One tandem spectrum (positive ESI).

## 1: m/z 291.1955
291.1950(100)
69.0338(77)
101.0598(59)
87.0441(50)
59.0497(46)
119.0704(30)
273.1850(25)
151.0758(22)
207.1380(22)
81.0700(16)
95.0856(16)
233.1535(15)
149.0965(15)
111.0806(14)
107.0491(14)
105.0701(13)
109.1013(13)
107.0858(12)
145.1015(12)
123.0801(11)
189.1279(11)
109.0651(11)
Ion formula C18H27O3+; adduct and structure open. Estimated probability 0.99. It comes off at 4.8 min.
Peak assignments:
59.0497 C3H7O+
69.0338 C4H5O+
81.0700 C6H9+
87.0441 C4H7O2+
95.0856 C7H11+
101.0598 C5H9O2+
105.0701 C8H9+
107.0491 C7H7O+
107.0858 C8H11+
109.0651 C7H9O+
109.1013 C8H13+
111.0806 C7H11O+
119.0704 C5H11O3+
123.0801 C8H11O+
145.1015 C11H13+
149.0965 C10H13O+
151.0758 C9H11O2+
189.1279 C13H17O+
207.1380 C13H19O2+ (C5H8O lost)
233.1535 C15H21O2+ (C3H6O lost)
273.1850 C18H25O2+ (H2O lost)
291.1950 C18H27O3+ (precursor)

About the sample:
Source given for the study: environmental samples
Instrument: Q Exactive
Method: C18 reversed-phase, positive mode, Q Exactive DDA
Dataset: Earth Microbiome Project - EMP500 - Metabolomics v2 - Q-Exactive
